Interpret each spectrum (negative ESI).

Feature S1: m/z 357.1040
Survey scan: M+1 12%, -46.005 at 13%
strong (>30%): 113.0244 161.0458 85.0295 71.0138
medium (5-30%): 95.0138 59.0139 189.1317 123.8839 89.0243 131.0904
The ion is C12H21O12-. Elutes at 8.1 min. CE 57.
Annotated peaks: 59.0139: C2H3O2-; 71.0138: C3H3O2-; 85.0295: C4H5O2-; 89.0243: C3H5O3-; 95.0138: C5H3O2-; 113.0244: C5H5O3-; 161.0458: C6H9O5- (C6H12O7 lost)

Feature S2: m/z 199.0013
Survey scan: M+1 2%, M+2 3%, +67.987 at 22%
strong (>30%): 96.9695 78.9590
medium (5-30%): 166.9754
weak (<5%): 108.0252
Ion C4H8O7P-, likely [M-H]- of C4H9O7P; structure open. Elutes at 8.0 min. CE 57.
Annotated peaks: 78.9590: O3P- (C4H8O4 lost); 96.9695: H2O4P- (C4H6O3 lost); 166.9754: C3H4O6P- (CH4O lost)
Candidates for C4H9O7P [M-H]-, with the chance of each: COC(=O)C(O)COP(=O)(O)O (in silico): 0.11; Erythrose 4-phosphate, O=CC(O)C(O)COP(=O)(O)O: 0.10; COC(COP(=O)(O)O)C(=O)O (in silico): 0.05; other: 0.74

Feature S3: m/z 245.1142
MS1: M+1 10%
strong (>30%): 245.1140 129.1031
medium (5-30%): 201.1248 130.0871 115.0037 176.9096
Ion C10H17N2O5-, likely [M-H]- of C10H18N2O5; structure open. Elutes at 8.0 min. CE 57.
Annotated peaks: 115.0037: C4H3O4- (C6H14N2O lost); 129.1031: C6H13N2O- (C4H4O4 lost); 130.0871: C6H12NO2- (C4H5NO3 lost); 201.1248: C9H17N2O3- (CO2 lost); 245.1140: C10H17N2O5- (precursor)
Candidates for C10H18N2O5 [M-H]-, with the chance of each: Ile-Asp, CCC(C)C(N)C(=O)NC(CC(=O)O)C(=O)O: 0.30; Leu-Asp, CC(C)CC(N)C(=O)NC(CC(=O)O)C(=O)O: 0.14; 2-(6-aminohexanoylamino)butanedioic acid, NCCCCCC(=O)NC(CC(=O)O)C(=O)O (in silico): 0.04; other: 0.52

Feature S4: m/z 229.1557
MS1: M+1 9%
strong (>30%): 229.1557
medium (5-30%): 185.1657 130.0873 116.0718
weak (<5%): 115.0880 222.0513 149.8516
The ion is C11H21N2O3-. Elutes at 6.5 min. CE 57.
Annotated peaks: 115.0880: C5H11N2O- (C6H10O2 lost); 116.0718: C5H10NO2- (C6H11NO lost); 130.0873: C6H12NO2- (C5H9NO lost); 185.1657: C10H21N2O- (CO2 lost); 229.1557: C11H21N2O3- (precursor)

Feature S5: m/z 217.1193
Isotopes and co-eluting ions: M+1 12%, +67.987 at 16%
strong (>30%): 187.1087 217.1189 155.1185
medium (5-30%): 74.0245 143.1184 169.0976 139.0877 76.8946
Ion C9H17N2O4-, likely [M-H]- of C9H18N2O4; structure open. Elutes at 8.0 min. CE 57.
Annotated peaks: 74.0245: C2H4NO2- (C7H13NO2 lost); 139.0877: C7H11N2O- (C2H6O3 lost); 143.1184: C7H15N2O- (C2H2O3 lost); 155.1185: C8H15N2O- (CH2O3 lost); 169.0976: C8H13N2O2- (CH4O2 lost); 187.1087: C8H15N2O3- (CH2O lost); 217.1189: C9H17N2O4- (precursor)
Candidates for C9H18N2O4 [M-H]-, with the chance of each: Leu-Ser, CC(C)CC(N)C(=O)NC(CO)C(=O)O: 0.16; isoleucylserine, CCC(C)C(N)C(=O)NC(CO)C(=O)O: 0.11; other: 0.73

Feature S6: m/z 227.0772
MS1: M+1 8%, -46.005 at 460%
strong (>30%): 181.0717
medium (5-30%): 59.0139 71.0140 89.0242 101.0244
The ion is C7H15O8-. Elutes at 7.9 min. CE 57.
Annotated peaks: 59.0139: C2H3O2- (C5H12O6 lost); 71.0140: C3H3O2- (C4H12O6 lost); 89.0242: C3H5O3- (C4H10O5 lost); 101.0244: C4H5O3- (C3H10O5 lost); 181.0717: C6H13O6- (CH2O2 lost)

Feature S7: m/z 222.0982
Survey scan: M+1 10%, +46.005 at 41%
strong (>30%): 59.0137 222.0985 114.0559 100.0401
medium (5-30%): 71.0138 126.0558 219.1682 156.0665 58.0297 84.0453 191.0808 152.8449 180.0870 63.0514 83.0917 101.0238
Ion C8H16NO6-, likely [M-H]- of C8H17NO6; structure open. Elutes at 7.6 min. CE 57.
Annotated peaks: 58.0297: C2H4NO- (C6H12O5 lost); 59.0137: C2H3O2- (C6H13NO4 lost); 71.0138: C3H3O2- (C5H13NO4 lost); 84.0453: C4H6NO- (C4H10O5 lost); 100.0401: C4H6NO2- (C4H10O4 lost); 101.0238: C4H5O3- (C4H11NO3 lost); 114.0559: C5H8NO2- (C3H8O4 lost); 126.0558: C6H8NO2- (C2H8O4 lost); 156.0665: C7H10NO3- (CH6O3 lost); 180.0870: C6H14NO5- (C2H2O lost); 222.0985: C8H16NO6- (precursor)
Candidates for C8H17NO6 [M-H]-, with the chance of each: N-(1,3,4,5,6-pentahydroxyhexan-2-yl)acetamide, CC(=O)NC(CO)C(O)C(O)C(O)CO: 0.41; N-[(2S,3R,4R,5R)-2,3,4,5,6-pentahydroxyhexyl]acetamide, CC(=O)NCC(O)C(O)C(O)C(O)CO: 0.03; CC(=O)NC(CO)C(O)C(CO)OCO: 0.03; other: 0.53

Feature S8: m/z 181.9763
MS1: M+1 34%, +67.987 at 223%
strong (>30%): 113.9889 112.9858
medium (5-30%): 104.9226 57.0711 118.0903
Unknown. Elutes at 7.6 min. CE 57.

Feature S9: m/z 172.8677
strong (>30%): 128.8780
No annotation. Elutes at 7.4 min. CE 57.

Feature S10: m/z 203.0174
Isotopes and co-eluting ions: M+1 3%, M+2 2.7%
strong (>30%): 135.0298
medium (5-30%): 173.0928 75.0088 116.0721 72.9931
The ion is C5H8NaO7-. This ion alone may not settle the call. Elutes at 8.1 min. CE 57.
Annotated peaks: 72.9931: C2HO3- (C3H7NaO4 lost); 75.0088: C2H3O3- (C3H5NaO4 lost); 135.0298: C4H7O5- (CHNaO2 lost)

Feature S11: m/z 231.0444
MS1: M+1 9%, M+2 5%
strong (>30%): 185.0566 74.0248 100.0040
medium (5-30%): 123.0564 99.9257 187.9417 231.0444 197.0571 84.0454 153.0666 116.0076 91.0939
Ion C8H11N2O4S-, likely [M-H]- of C8H12N2O4S; structure open. Elutes at 6.5 min. CE 57.
Annotated peaks: 74.0248: C2H4NO2- (C6H7NO2S lost); 84.0454: C4H6NO- (C4H5NO3S lost); 100.0040: C3H2NO3- (C5H9NOS lost); 123.0564: C6H7N2O- (C2H4O3S lost); 153.0666: C7H9N2O2- (CH2O2S lost); 185.0566: C7H9N2O4- (CH2S lost); 197.0571: C8H9N2O4- (H2S lost); 231.0444: C8H11N2O4S- (precursor)

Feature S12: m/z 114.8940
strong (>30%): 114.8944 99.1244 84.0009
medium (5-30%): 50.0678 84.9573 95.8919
No annotation. Elutes at 6.9 min. CE 57.

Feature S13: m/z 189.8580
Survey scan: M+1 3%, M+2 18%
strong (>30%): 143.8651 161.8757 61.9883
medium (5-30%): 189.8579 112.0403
No annotation. Elutes at 6.5 min. CE 57.

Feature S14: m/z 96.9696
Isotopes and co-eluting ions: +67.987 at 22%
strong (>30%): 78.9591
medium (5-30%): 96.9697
The ion is H2O4P-. May be an in-source fragment. Elutes at 8.0 min. CE 57.
Annotated peaks: 78.9591: O3P- (H2O lost); 96.9697: H2O4P- (precursor)

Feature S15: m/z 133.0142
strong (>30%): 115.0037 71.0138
The ion is C4H5O5-. Elutes at 8.0 min. CE 57.
Annotated peaks: 71.0138: C3H3O2- (CH2O3 lost); 115.0037: C4H3O4- (H2O lost)

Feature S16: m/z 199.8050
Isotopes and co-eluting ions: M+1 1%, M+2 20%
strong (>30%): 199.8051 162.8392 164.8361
Unknown. Elutes at 7.3 min. CE 57.

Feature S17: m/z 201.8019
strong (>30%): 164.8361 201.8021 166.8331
No confident match or formula. Elutes at 7.2 min. CE 57.

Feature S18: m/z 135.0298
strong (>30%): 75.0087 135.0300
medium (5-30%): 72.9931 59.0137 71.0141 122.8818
The ion is C4H7O5-. Elutes at 8.0 min. CE 57.
Annotated peaks: 59.0137: C2H3O2- (C2H4O3 lost); 71.0141: C3H3O2- (CH2O2 + H2O lost); 72.9931: C2HO3- (C2H6O2 lost); 75.0087: C2H3O3- (C2H4O2 lost); 135.0300: C4H7O5- (precursor)

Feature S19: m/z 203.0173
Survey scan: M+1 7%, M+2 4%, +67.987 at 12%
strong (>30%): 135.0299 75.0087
The ion is C5H8NaO7-. This ion alone may not settle the call. Elutes at 8.0 min. CE 57.
Annotated peaks: 75.0087: C2H3O3- (C3H5NaO4 lost); 135.0299: C4H7O5- (CHNaO2 lost)

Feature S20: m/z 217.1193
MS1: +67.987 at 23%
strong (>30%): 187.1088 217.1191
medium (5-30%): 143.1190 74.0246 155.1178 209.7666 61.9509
Ion C9H17N2O4-, likely [M-H]- of C9H18N2O4; structure open. Elutes at 7.9 min. CE 57.
Annotated peaks: 74.0246: C2H4NO2- (C7H13NO2 lost); 143.1190: C7H15N2O- (C2H2O3 lost); 187.1088: C8H15N2O3- (CH2O lost); 217.1191: C9H17N2O4- (precursor)
Candidates for C9H18N2O4 [M-H]-, with the chance of each: Leu-Ser, CC(C)CC(N)C(=O)NC(CO)C(=O)O: 0.16; isoleucylserine, CCC(C)C(N)C(=O)NC(CO)C(=O)O: 0.11; other: 0.73

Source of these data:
Organism: Homo sapiens
Mass spectrometer: Thermo Q Exactive HF hybrid Orbitrap
Study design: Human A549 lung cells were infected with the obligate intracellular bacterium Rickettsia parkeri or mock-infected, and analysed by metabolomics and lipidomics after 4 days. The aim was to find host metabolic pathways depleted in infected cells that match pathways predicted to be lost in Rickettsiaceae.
This injection: strain: A549; treatment: mock infection (DMEM only); material: A549 cells; time: 4 days; genotype: Human
Title: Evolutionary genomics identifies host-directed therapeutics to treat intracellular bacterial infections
